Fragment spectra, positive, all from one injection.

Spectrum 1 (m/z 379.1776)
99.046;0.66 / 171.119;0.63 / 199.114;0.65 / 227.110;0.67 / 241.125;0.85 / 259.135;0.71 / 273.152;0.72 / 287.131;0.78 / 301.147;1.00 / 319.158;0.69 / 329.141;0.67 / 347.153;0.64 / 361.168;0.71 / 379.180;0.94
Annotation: C20H27O7+; most likely C20H26O7 as [M+H]+. No structure assigned. RT 8.7 min.
Annotated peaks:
  m/z 379.180 C20H27O7+ (precursor)
  m/z 361.168 C20H25O6+ loss of H2O
  m/z 347.153 C19H23O6+ loss of CH4O
  m/z 329.141 C19H21O5+ loss of CH6O2
  m/z 319.158 C18H23O5+ loss of C2H4O2
  m/z 301.147 C18H21O4+ loss of C2H6O3
  m/z 287.131 C17H19O4+ loss of C3H8O3
  m/z 273.152 C17H21O3+
  m/z 259.135 C16H19O3+
  m/z 241.125 C16H17O2+
  m/z 227.110 C15H15O2+
  m/z 199.114 C14H15O+
  m/z 171.119 C13H15+
  m/z 99.046 C5H7O2+

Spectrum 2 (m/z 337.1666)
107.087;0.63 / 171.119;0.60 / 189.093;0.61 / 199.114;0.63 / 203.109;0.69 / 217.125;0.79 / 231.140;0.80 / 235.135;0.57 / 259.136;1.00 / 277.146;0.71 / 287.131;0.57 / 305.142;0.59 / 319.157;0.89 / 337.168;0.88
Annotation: Ion formula C18H25O6+; adduct and structure open. RT 8.6 min.
Annotated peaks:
  m/z 337.168 C18H25O6+ (precursor)
  m/z 319.157 C18H23O5+ loss of H2O
  m/z 305.142 C17H21O5+ loss of CH4O
  m/z 287.131 C17H19O4+ loss of CH6O2
  m/z 277.146 C16H21O4+ loss of C2H4O2
  m/z 259.136 C16H19O3+ loss of C2H6O3
  m/z 235.135 C14H19O3+
  m/z 231.140 C15H19O2+
  m/z 217.125 C14H17O2+
  m/z 203.109 C13H15O2+
  m/z 199.114 C14H15O+
  m/z 189.093 C12H13O2+
  m/z 171.119 C13H15+
  m/z 107.087 C8H11+

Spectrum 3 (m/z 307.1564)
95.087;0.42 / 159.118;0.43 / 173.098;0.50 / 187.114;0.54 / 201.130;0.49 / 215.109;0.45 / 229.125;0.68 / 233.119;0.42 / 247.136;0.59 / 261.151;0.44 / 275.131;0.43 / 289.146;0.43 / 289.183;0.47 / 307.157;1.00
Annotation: Ion formula C17H23O5+; adduct and structure open. RT 8.7 min.
Annotated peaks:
  m/z 307.157 C17H23O5+ (precursor)
  m/z 289.146 C17H21O4+ loss of H2O
  m/z 275.131 C16H19O4+ loss of CH4O
  m/z 261.151 C16H21O3+ loss of CH2O2
  m/z 247.136 C15H19O3+ loss of C2H4O2
  m/z 233.119 C14H17O3+ loss of C3H6O2
  m/z 229.125 C15H17O2+ loss of C2H6O3
  m/z 215.109 C14H15O2+ loss of C3H8O3
  m/z 201.130 C14H17O+
  m/z 187.114 C13H15O+
  m/z 173.098 C12H13O+
  m/z 159.118 C12H15+
  m/z 95.087 C7H11+

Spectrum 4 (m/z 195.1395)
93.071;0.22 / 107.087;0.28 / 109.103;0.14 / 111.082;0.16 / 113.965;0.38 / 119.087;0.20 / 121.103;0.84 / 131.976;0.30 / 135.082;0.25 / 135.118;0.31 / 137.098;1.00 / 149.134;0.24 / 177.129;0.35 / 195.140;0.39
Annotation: Ion formula C12H19O2+; adduct and structure open. RT 8.6 min.
Annotated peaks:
  m/z 195.140 C12H19O2+ (precursor)
  m/z 177.129 C12H17O+ loss of H2O
  m/z 149.134 C11H17+ loss of CH2O2
  m/z 137.098 C9H13O+ loss of C3H6O
  m/z 135.118 C10H15+ loss of C2H4O2
  m/z 119.087 C9H11+ loss of C3H8O2
  m/z 111.082 C7H11O+ loss of C5H8O
  m/z 109.103 C8H13+ loss of C4H6O2
  m/z 107.087 C8H11+ loss of C4H8O2
  m/z 93.071 C7H9+

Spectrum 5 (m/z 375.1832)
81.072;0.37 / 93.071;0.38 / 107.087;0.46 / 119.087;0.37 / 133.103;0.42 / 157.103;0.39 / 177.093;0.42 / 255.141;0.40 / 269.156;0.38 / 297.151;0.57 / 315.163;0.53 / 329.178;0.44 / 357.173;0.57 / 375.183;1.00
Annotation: Ion formula C21H27O6+; adduct and structure open. RT 8.8 min.
Annotated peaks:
  m/z 375.183 C21H27O6+ (precursor)
  m/z 357.173 C21H25O5+ loss of H2O
  m/z 329.178 C20H25O4+ loss of CH2O2
  m/z 315.163 C19H23O4+ loss of C2H4O2
  m/z 297.151 C19H21O3+ loss of C2H6O3
  m/z 269.156 C18H21O2+
  m/z 255.141 C17H19O2+
  m/z 177.093 C11H13O2+
  m/z 157.103 C12H13+
  m/z 119.087 C9H11+
  m/z 107.087 C8H11+
  m/z 93.071 C7H9+
  m/z 81.072 C6H9+

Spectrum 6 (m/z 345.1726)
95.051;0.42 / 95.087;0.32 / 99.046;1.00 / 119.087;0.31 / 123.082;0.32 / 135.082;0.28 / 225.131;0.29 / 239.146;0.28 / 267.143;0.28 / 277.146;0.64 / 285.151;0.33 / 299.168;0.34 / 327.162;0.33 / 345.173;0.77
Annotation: Ion formula C20H25O5+; adduct and structure open. RT 8.7 min.
Annotated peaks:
  m/z 345.173 C20H25O5+ (precursor)
  m/z 327.162 C20H23O4+ loss of H2O
  m/z 299.168 C19H23O3+ loss of CH2O2
  m/z 285.151 C18H21O3+ loss of C2H4O2
  m/z 277.146 C16H21O4+ loss of C4H4O
  m/z 239.146 C17H19O+
  m/z 119.087 C9H11+
  m/z 99.046 C5H7O2+
  m/z 95.087 C7H11+
  m/z 95.051 C6H7O+

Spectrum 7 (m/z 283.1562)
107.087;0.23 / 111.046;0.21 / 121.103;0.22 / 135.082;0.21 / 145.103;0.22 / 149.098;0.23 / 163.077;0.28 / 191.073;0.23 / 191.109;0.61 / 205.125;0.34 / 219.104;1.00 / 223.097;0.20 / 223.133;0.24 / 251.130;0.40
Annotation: Ion formula C15H23O5+; adduct and structure open. RT 8.8 min.
Annotated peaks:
  m/z 251.130 C14H19O4+ loss of CH4O
  m/z 219.104 C13H15O3+ loss of C2H8O2
  m/z 205.125 C13H17O2+ loss of C2H6O3
  m/z 191.109 C12H15O2+ loss of C3H8O3
  m/z 163.077 C10H11O2+
  m/z 149.098 C10H13O+
  m/z 111.046 C6H7O2+
  m/z 107.087 C8H11+

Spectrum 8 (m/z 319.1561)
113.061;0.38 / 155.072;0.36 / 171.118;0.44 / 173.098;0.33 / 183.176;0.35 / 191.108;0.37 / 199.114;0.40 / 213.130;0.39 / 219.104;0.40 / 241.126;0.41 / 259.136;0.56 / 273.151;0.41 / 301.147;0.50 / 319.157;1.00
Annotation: Ion formula C18H23O5+; adduct and structure open. RT 8.7 min.
Annotated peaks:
  m/z 319.157 C18H23O5+ (precursor)
  m/z 301.147 C18H21O4+ loss of H2O
  m/z 273.151 C17H21O3+ loss of CH2O2
  m/z 259.136 C16H19O3+ loss of C2H4O2
  m/z 241.126 C16H17O2+ loss of C2H6O3
  m/z 219.104 C13H15O3+
  m/z 213.130 C15H17O+
  m/z 199.114 C14H15O+
  m/z 191.108 C12H15O2+
  m/z 173.098 C12H13O+
  m/z 171.118 C13H15+
  m/z 155.072 C8H11O3+
  m/z 113.061 C6H9O2+

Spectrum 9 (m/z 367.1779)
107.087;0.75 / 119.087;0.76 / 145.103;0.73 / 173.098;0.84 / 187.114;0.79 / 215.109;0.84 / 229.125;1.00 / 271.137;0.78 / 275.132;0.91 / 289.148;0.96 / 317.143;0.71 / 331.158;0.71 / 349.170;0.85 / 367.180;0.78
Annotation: Ion formula C19H27O7+; adduct and structure open. RT 8.6 min.
Annotated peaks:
  m/z 367.180 C19H27O7+ (precursor)
  m/z 349.170 C19H25O6+ loss of H2O
  m/z 331.158 C19H23O5+ loss of 2 H2O
  m/z 317.143 C18H21O5+ loss of CH6O2
  m/z 289.148 C17H21O4+ loss of C2H6O3
  m/z 275.132 C16H19O4+ loss of C3H8O3
  m/z 271.137 C17H19O3+ loss of C2H8O4
  m/z 229.125 C15H17O2+
  m/z 215.109 C14H15O2+
  m/z 187.114 C13H15O+
  m/z 173.098 C12H13O+
  m/z 119.087 C9H11+
  m/z 107.087 C8H11+

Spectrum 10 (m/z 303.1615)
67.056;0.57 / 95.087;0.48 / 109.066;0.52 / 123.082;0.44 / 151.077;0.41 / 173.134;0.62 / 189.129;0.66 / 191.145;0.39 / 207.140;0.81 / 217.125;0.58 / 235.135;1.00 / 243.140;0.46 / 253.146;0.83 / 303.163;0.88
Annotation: Ion formula C18H23O4+; adduct and structure open. RT 8.8 min.
Annotated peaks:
  m/z 303.163 C18H23O4+ (precursor)
  m/z 253.146 C14H21O4+ loss of C4H2
  m/z 243.140 C16H19O2+ loss of C2H4O2
  m/z 235.135 C14H19O3+ loss of C4H4O
  m/z 217.125 C14H17O2+ loss of C4H6O2
  m/z 207.140 C13H19O2+ loss of C5H4O2
  m/z 191.145 C13H19O+
  m/z 189.129 C13H17O+
  m/z 173.134 C13H17+
  m/z 151.077 C9H11O2+
  m/z 109.066 C7H9O+
  m/z 95.087 C7H11+
  m/z 67.056 C5H7+

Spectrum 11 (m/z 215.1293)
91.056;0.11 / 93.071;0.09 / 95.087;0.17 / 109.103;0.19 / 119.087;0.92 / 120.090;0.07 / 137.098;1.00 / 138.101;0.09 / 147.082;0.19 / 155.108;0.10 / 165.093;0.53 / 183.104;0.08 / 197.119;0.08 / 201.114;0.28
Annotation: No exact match. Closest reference: 10-Methoxy-10-oxodecanoic acid, COC(=O)CCCCCCCCC(=O)O ([M+H]+ 217.1434), shifted by -2.0157 (-H2). Formula C11H18O4, [M+H]+. Suggests two fewer hydrogens (one more ring or double bond). The link is tentative. RT 8.6 min.
Annotated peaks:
  m/z 201.114 C10H17O4+ loss of CH2
  m/z 183.104 C10H15O3+ loss of CH4O
  m/z 165.093 C10H13O2+ loss of CH6O2
  m/z 147.082 C10H11O+ loss of CH8O3
  m/z 137.098 C9H13O+ loss of C2H6O3
  m/z 119.087 C9H11+ loss of C2H8O4
  m/z 109.103 C8H13+
  m/z 95.087 C7H11+
  m/z 93.071 C7H9+
  m/z 91.056 C7H7+

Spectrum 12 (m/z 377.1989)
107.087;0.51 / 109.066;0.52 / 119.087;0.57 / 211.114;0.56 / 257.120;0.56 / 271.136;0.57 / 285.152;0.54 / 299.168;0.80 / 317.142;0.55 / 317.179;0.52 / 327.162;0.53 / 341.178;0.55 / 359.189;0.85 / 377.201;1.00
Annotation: C21H29O6+; most likely C21H28O6 as [M+H]+. No structure assigned. RT 8.5 min.
Annotated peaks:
  m/z 377.201 C21H29O6+ (precursor)
  m/z 359.189 C21H27O5+ loss of H2O
  m/z 341.178 C21H25O4+ loss of 2 H2O
  m/z 327.162 C20H23O4+ loss of CH6O2
  m/z 317.179 C19H25O4+ loss of C2H4O2
  m/z 317.142 C18H21O5+ loss of C3H8O
  m/z 299.168 C19H23O3+ loss of C2H6O3
  m/z 285.152 C18H21O3+ loss of C3H8O3
  m/z 271.136 C17H19O3+
  m/z 257.120 C16H17O3+
  m/z 211.114 C15H15O+
  m/z 119.087 C9H11+
  m/z 109.066 C7H9O+
  m/z 107.087 C8H11+

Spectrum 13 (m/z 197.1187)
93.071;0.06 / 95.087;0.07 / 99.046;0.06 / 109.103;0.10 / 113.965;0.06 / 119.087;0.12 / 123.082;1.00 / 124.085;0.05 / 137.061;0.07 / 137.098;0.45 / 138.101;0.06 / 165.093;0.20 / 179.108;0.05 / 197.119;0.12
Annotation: Ion formula C11H17O3+; adduct and structure open. RT 8.5 min.
Annotated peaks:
  m/z 197.119 C11H17O3+ (precursor)
  m/z 179.108 C11H15O2+ loss of H2O
  m/z 165.093 C10H13O2+ loss of CH4O
  m/z 137.098 C9H13O+ loss of C2H4O2
  m/z 137.061 C8H9O2+ loss of C3H8O
  m/z 119.087 C9H11+ loss of C2H6O3
  m/z 109.103 C8H13+ loss of C3H4O3
  m/z 99.046 C5H7O2+ loss of C6H10O
  m/z 95.087 C7H11+
  m/z 93.071 C7H9+

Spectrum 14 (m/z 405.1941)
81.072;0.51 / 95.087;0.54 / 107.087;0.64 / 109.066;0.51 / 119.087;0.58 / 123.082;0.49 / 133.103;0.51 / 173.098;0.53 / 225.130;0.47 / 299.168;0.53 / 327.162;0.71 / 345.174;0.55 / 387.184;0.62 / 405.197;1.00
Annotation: C22H29O7+; most likely C22H28O7 as [M+H]+. No structure assigned. RT 8.6 min.
Annotated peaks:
  m/z 405.197 C22H29O7+ (precursor)
  m/z 387.184 C22H27O6+ loss of H2O
  m/z 345.174 C20H25O5+ loss of C2H4O2
  m/z 327.162 C20H23O4+ loss of C2H6O3
  m/z 299.168 C19H23O3+
  m/z 225.130 C16H17O+
  m/z 173.098 C12H13O+
  m/z 119.087 C9H11+
  m/z 109.066 C7H9O+
  m/z 107.087 C8H11+
  m/z 95.087 C7H11+
  m/z 81.072 C6H9+

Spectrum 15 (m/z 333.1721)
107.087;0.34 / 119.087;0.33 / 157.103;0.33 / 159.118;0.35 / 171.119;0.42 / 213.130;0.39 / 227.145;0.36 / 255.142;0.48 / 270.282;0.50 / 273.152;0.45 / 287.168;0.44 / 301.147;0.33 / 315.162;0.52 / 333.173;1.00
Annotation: Ion formula C19H25O5+; adduct and structure open. RT 8.8 min.
Annotated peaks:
  m/z 333.173 C19H25O5+ (precursor)
  m/z 315.162 C19H23O4+ loss of H2O
  m/z 301.147 C18H21O4+ loss of CH4O
  m/z 287.168 C18H23O3+ loss of CH2O2
  m/z 273.152 C17H21O3+ loss of C2H4O2
  m/z 255.142 C17H19O2+ loss of C2H6O3
  m/z 227.145 C16H19O+
  m/z 213.130 C15H17O+
  m/z 171.119 C13H15+
  m/z 159.118 C12H15+
  m/z 157.103 C12H13+
  m/z 119.087 C9H11+
  m/z 107.087 C8H11+

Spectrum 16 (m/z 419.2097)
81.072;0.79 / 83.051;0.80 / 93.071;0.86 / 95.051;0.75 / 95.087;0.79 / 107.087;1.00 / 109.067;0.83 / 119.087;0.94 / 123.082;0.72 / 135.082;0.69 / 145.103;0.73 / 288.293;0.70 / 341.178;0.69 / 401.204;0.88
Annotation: Ion formula C23H31O7+; adduct and structure open. RT 8.6 min.
Annotated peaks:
  m/z 341.178 C21H25O4+ loss of C2H6O3
  m/z 119.087 C9H11+
  m/z 109.067 C7H9O+
  m/z 107.087 C8H11+
  m/z 95.087 C7H11+
  m/z 95.051 C6H7O+
  m/z 93.071 C7H9+
  m/z 83.051 C5H7O+
  m/z 81.072 C6H9+

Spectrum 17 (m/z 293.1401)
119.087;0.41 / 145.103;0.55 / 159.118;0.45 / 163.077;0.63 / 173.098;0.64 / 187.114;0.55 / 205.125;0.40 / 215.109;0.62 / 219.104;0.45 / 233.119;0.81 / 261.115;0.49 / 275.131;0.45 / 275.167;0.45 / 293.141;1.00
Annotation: Ion formula C16H21O5+; adduct and structure open. RT 8.5 min.
Annotated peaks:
  m/z 293.141 C16H21O5+ (precursor)
  m/z 275.131 C16H19O4+ loss of H2O
  m/z 261.115 C15H17O4+ loss of CH4O
  m/z 233.119 C14H17O3+ loss of C2H4O2
  m/z 219.104 C13H15O3+ loss of C3H6O2
  m/z 215.109 C14H15O2+ loss of C2H6O3
  m/z 205.125 C13H17O2+ loss of C3H4O3
  m/z 187.114 C13H15O+
  m/z 173.098 C12H13O+
  m/z 163.077 C10H11O2+
  m/z 159.118 C12H15+
  m/z 119.087 C9H11+

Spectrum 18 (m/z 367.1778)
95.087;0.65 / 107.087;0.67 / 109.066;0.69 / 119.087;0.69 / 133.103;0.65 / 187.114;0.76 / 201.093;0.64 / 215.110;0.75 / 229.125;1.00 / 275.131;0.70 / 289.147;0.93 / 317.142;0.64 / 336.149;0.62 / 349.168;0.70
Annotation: Ion formula C19H27O7+; adduct and structure open. RT 8.8 min.
Annotated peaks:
  m/z 349.168 C19H25O6+ loss of H2O
  m/z 317.142 C18H21O5+ loss of CH6O2
  m/z 289.147 C17H21O4+ loss of C2H6O3
  m/z 275.131 C16H19O4+ loss of C3H8O3
  m/z 229.125 C15H17O2+
  m/z 215.110 C14H15O2+
  m/z 201.093 C13H13O2+
  m/z 187.114 C13H15O+
  m/z 119.087 C9H11+
  m/z 109.066 C7H9O+
  m/z 107.087 C8H11+
  m/z 95.087 C7H11+

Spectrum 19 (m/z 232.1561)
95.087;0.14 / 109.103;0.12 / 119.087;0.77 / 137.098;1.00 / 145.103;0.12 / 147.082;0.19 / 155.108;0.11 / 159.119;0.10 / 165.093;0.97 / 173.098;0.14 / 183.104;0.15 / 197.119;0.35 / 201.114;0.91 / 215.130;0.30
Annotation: Ion formula C11H22NO4+; adduct and structure open. RT 8.7 min.
Annotated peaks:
  m/z 215.130 C11H19O4+ loss of NH3
  m/z 201.114 C10H17O4+ loss of CH5N
  m/z 197.119 C11H17O3+ loss of H2O + NH3
  m/z 183.104 C10H15O3+ loss of CH7NO
  m/z 165.093 C10H13O2+ loss of CH9NO2
  m/z 155.108 C9H15O2+ loss of C2H7NO2
  m/z 147.082 C10H11O+ loss of CH11NO3
  m/z 137.098 C9H13O+ loss of C2H9NO3
  m/z 119.087 C9H11+
  m/z 109.103 C8H13+
  m/z 95.087 C7H11+

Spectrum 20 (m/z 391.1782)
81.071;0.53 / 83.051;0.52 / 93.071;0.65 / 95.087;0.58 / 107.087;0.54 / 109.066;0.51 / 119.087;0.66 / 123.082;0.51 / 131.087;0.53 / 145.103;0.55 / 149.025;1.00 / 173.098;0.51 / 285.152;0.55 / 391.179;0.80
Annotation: C21H27O7+; most likely C21H26O7 as [M+H]+. No structure assigned. RT 8.9 min.
Annotated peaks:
  m/z 391.179 C21H27O7+ (precursor)
  m/z 285.152 C18H21O3+
  m/z 173.098 C12H13O+
  m/z 149.025 C8H5O3+
  m/z 131.087 C10H11+
  m/z 119.087 C9H11+
  m/z 109.066 C7H9O+
  m/z 107.087 C8H11+
  m/z 95.087 C7H11+
  m/z 93.071 C7H9+
  m/z 83.051 C5H7O+
  m/z 81.071 C6H9+

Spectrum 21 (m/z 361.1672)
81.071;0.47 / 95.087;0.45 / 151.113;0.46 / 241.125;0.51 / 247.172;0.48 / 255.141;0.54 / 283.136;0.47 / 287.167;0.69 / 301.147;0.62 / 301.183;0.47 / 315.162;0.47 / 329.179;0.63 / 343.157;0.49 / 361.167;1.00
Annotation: Ion formula C20H25O6+; adduct and structure open. RT 8.9 min.
Annotated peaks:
  m/z 361.167 C20H25O6+ (precursor)
  m/z 343.157 C20H23O5+ loss of H2O
  m/z 315.162 C19H23O4+ loss of CH2O2
  m/z 301.147 C18H21O4+ loss of C2H4O2
  m/z 287.167 C18H23O3+ loss of C2H2O3
  m/z 283.136 C18H19O3+ loss of C2H6O3
  m/z 255.141 C17H19O2+
  m/z 247.172 C16H23O2+
  m/z 241.125 C16H17O2+
  m/z 151.113 C10H15O+
  m/z 95.087 C7H11+
  m/z 81.071 C6H9+

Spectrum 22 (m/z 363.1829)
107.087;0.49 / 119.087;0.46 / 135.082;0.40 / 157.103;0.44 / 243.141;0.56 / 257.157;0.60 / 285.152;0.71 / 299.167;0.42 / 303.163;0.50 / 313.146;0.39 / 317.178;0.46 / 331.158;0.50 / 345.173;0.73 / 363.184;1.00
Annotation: C20H27O6+; most likely C20H26O6 as [M+H]+. No structure assigned. RT 8.9 min.
Annotated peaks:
  m/z 363.184 C20H27O6+ (precursor)
  m/z 345.173 C20H25O5+ loss of H2O
  m/z 331.158 C19H23O5+ loss of CH4O
  m/z 317.178 C19H25O4+ loss of CH2O2
  m/z 313.146 C19H21O4+ loss of CH6O2
  m/z 303.163 C18H23O4+ loss of C2H4O2
  m/z 299.167 C19H23O3+ loss of CH2O2 + H2O
  m/z 285.152 C18H21O3+ loss of C2H6O3
  m/z 257.157 C17H21O2+
  m/z 243.141 C16H19O2+
  m/z 157.103 C12H13+
  m/z 119.087 C9H11+
  m/z 107.087 C8H11+

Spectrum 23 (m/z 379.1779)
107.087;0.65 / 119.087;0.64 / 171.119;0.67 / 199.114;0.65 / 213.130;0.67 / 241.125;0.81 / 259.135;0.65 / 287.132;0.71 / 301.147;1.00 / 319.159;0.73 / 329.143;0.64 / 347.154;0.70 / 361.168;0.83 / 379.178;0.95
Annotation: C20H27O7+; most likely C20H26O7 as [M+H]+. No structure assigned. RT 8.5 min.
Annotated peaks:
  m/z 379.178 C20H27O7+ (precursor)
  m/z 361.168 C20H25O6+ loss of H2O
  m/z 347.154 C19H23O6+ loss of CH4O
  m/z 329.143 C19H21O5+ loss of CH6O2
  m/z 319.159 C18H23O5+ loss of C2H4O2
  m/z 301.147 C18H21O4+ loss of C2H6O3
  m/z 287.132 C17H19O4+ loss of C3H8O3
  m/z 259.135 C16H19O3+
  m/z 241.125 C16H17O2+
  m/z 213.130 C15H17O+
  m/z 199.114 C14H15O+
  m/z 171.119 C13H15+
  m/z 119.087 C9H11+
  m/z 107.087 C8H11+

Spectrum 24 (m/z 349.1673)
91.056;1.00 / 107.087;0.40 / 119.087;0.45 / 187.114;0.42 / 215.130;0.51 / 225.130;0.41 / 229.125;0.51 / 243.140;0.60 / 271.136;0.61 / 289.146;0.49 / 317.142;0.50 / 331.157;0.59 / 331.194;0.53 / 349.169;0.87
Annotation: Ion formula C19H25O6+; adduct and structure open. RT 8.8 min.
Annotated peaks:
  m/z 349.169 C19H25O6+ (precursor)
  m/z 331.157 C19H23O5+ loss of H2O
  m/z 317.142 C18H21O5+ loss of CH4O
  m/z 289.146 C17H21O4+ loss of C2H4O2
  m/z 271.136 C17H19O3+ loss of C2H6O3
  m/z 243.140 C16H19O2+
  m/z 229.125 C15H17O2+
  m/z 225.130 C16H17O+
  m/z 215.130 C11H19O4+
  m/z 187.114 C13H15O+
  m/z 119.087 C9H11+
  m/z 107.087 C8H11+
  m/z 91.056 C7H7+

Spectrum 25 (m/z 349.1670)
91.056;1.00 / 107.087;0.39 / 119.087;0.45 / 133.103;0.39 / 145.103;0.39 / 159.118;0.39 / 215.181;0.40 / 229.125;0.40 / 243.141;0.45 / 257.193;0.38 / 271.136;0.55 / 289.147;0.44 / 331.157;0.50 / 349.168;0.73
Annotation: Ion formula C19H25O6+; adduct and structure open. RT 8.6 min.
Annotated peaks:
  m/z 349.168 C19H25O6+ (precursor)
  m/z 331.157 C19H23O5+ loss of H2O
  m/z 289.147 C17H21O4+ loss of C2H4O2
  m/z 271.136 C17H19O3+ loss of C2H6O3
  m/z 243.141 C16H19O2+
  m/z 229.125 C15H17O2+
  m/z 215.181 C16H23+
  m/z 159.118 C12H15+
  m/z 119.087 C9H11+
  m/z 107.087 C8H11+
  m/z 91.056 C7H7+

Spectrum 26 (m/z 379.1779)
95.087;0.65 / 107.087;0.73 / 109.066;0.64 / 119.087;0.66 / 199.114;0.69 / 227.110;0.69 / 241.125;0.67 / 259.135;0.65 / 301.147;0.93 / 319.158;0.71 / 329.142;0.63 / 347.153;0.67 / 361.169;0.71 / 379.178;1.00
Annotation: C20H27O7+; most likely C20H26O7 as [M+H]+. No structure assigned. RT 8.9 min.
Annotated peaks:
  m/z 379.178 C20H27O7+ (precursor)
  m/z 361.169 C20H25O6+ loss of H2O
  m/z 347.153 C19H23O6+ loss of CH4O
  m/z 329.142 C19H21O5+ loss of CH6O2
  m/z 319.158 C18H23O5+ loss of C2H4O2
  m/z 301.147 C18H21O4+ loss of C2H6O3
  m/z 259.135 C16H19O3+
  m/z 241.125 C16H17O2+
  m/z 227.110 C15H15O2+
  m/z 199.114 C14H15O+
  m/z 119.087 C9H11+
  m/z 109.066 C7H9O+
  m/z 107.087 C8H11+
  m/z 95.087 C7H11+

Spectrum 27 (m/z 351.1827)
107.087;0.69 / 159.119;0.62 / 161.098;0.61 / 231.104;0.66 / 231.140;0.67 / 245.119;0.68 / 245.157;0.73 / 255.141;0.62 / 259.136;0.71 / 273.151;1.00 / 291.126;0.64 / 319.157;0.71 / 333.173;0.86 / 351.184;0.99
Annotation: C19H27O6+; most likely C19H26O6 as [M+H]+. No structure assigned. RT 8.7 min.
Annotated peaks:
  m/z 351.184 C19H27O6+ (precursor)
  m/z 333.173 C19H25O5+ loss of H2O
  m/z 319.157 C18H23O5+ loss of CH4O
  m/z 291.126 C16H19O5+ loss of C3H8O
  m/z 273.151 C17H21O3+ loss of C2H6O3
  m/z 259.136 C16H19O3+ loss of C3H8O3
  m/z 255.141 C17H19O2+ loss of C2H8O4
  m/z 245.157 C16H21O2+
  m/z 245.119 C15H17O3+
  m/z 231.140 C15H19O2+
  m/z 231.104 C14H15O3+
  m/z 161.098 C11H13O+
  m/z 159.119 C12H15+
  m/z 107.087 C8H11+

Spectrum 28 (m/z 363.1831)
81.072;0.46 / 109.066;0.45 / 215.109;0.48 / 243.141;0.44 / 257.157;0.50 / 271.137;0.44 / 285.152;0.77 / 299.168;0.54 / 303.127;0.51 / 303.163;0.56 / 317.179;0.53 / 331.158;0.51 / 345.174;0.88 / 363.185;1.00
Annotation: Ion formula C20H27O6+; adduct and structure open. RT 8.4 min.
Annotated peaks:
  m/z 363.185 C20H27O6+ (precursor)
  m/z 345.174 C20H25O5+ loss of H2O
  m/z 331.158 C19H23O5+ loss of CH4O
  m/z 317.179 C19H25O4+ loss of CH2O2
  m/z 303.163 C18H23O4+ loss of C2H4O2
  m/z 303.127 C17H19O5+ loss of C3H8O
  m/z 299.168 C19H23O3+ loss of CH2O2 + H2O
  m/z 285.152 C18H21O3+ loss of C2H6O3
  m/z 271.137 C17H19O3+ loss of C3H8O3
  m/z 257.157 C17H21O2+
  m/z 243.141 C16H19O2+
  m/z 215.109 C14H15O2+
  m/z 109.066 C7H9O+
  m/z 81.072 C6H9+

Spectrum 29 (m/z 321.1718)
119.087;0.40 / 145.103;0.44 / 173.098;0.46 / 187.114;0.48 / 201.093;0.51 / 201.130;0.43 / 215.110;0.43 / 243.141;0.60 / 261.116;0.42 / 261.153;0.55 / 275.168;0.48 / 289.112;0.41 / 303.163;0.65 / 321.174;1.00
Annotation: C18H25O5+; most likely C18H24O5 as [M+H]+. No structure assigned. RT 8.8 min.
Annotated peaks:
  m/z 321.174 C18H25O5+ (precursor)
  m/z 303.163 C18H23O4+ loss of H2O
  m/z 275.168 C17H23O3+ loss of CH2O2
  m/z 261.153 C16H21O3+ loss of C2H4O2
  m/z 261.116 C15H17O4+ loss of C3H8O
  m/z 243.141 C16H19O2+ loss of C2H6O3
  m/z 215.110 C14H15O2+
  m/z 201.130 C14H17O+
  m/z 201.093 C13H13O2+
  m/z 187.114 C13H15O+
  m/z 173.098 C12H13O+
  m/z 119.087 C9H11+

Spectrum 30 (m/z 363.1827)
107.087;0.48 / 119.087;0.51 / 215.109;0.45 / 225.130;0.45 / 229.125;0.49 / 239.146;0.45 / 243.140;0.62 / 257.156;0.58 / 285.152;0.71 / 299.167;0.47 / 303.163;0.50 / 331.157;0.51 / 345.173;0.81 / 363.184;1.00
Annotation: C20H27O6+; most likely C20H26O6 as [M+H]+. No structure assigned. RT 8.7 min.
Annotated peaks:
  m/z 363.184 C20H27O6+ (precursor)
  m/z 345.173 C20H25O5+ loss of H2O
  m/z 331.157 C19H23O5+ loss of CH4O
  m/z 303.163 C18H23O4+ loss of C2H4O2
  m/z 299.167 C19H23O3+ loss of CH2O2 + H2O
  m/z 285.152 C18H21O3+ loss of C2H6O3
  m/z 257.156 C17H21O2+
  m/z 243.140 C16H19O2+
  m/z 239.146 C17H19O+
  m/z 229.125 C15H17O2+
  m/z 225.130 C16H17O+
  m/z 215.109 C14H15O2+
  m/z 119.087 C9H11+
  m/z 107.087 C8H11+

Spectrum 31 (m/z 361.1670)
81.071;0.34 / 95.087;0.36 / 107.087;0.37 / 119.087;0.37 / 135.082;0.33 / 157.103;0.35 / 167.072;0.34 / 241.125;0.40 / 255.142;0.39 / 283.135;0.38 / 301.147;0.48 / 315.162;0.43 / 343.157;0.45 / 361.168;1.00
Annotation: Ion formula C20H25O6+; adduct and structure open. RT 8.5 min.
Annotated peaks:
  m/z 361.168 C20H25O6+ (precursor)
  m/z 343.157 C20H23O5+ loss of H2O
  m/z 315.162 C19H23O4+ loss of CH2O2
  m/z 301.147 C18H21O4+ loss of C2H4O2
  m/z 283.135 C18H19O3+ loss of C2H6O3
  m/z 255.142 C17H19O2+
  m/z 241.125 C16H17O2+
  m/z 167.072 C9H11O3+
  m/z 157.103 C12H13+
  m/z 119.087 C9H11+
  m/z 107.087 C8H11+
  m/z 95.087 C7H11+
  m/z 81.071 C6H9+

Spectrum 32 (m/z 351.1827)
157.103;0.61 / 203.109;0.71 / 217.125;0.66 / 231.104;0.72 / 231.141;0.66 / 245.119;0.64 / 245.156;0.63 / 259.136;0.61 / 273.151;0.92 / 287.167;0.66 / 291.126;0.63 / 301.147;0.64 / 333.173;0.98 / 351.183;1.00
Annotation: C19H27O6+; most likely C19H26O6 as [M+H]+. No structure assigned. RT 8.5 min.
Annotated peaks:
  m/z 351.183 C19H27O6+ (precursor)
  m/z 333.173 C19H25O5+ loss of H2O
  m/z 301.147 C18H21O4+ loss of CH6O2
  m/z 291.126 C16H19O5+ loss of C3H8O
  m/z 287.167 C18H23O3+ loss of CH2O2 + H2O
  m/z 273.151 C17H21O3+ loss of C2H6O3
  m/z 259.136 C16H19O3+ loss of C3H8O3
  m/z 245.156 C16H21O2+
  m/z 245.119 C15H17O3+
  m/z 231.141 C15H19O2+
  m/z 231.104 C14H15O3+
  m/z 217.125 C14H17O2+
  m/z 203.109 C13H15O2+
  m/z 157.103 C12H13+

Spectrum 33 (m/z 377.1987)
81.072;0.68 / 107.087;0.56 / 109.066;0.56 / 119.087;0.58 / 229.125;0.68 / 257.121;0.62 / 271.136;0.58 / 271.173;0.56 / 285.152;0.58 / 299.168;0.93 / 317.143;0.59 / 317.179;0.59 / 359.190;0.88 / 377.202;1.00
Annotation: C21H29O6+; most likely C21H28O6 as [M+H]+. No structure assigned. RT 8.7 min.
Annotated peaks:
  m/z 377.202 C21H29O6+ (precursor)
  m/z 359.190 C21H27O5+ loss of H2O
  m/z 317.179 C19H25O4+ loss of C2H4O2
  m/z 317.143 C18H21O5+ loss of C3H8O
  m/z 299.168 C19H23O3+ loss of C2H6O3
  m/z 285.152 C18H21O3+ loss of C3H8O3
  m/z 271.173 C18H23O2+
  m/z 271.136 C17H19O3+
  m/z 257.121 C16H17O3+
  m/z 229.125 C15H17O2+
  m/z 119.087 C9H11+
  m/z 109.066 C7H9O+
  m/z 107.087 C8H11+
  m/z 81.072 C6H9+

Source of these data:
Listed for the study as a whole: Synechococcus, environmental samples
Mass spectrometer: Q Exactive
Method: Pos mode, MS2
Material: marine DOM
Title: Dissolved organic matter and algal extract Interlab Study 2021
Tags: Marine water, Phytoplankton
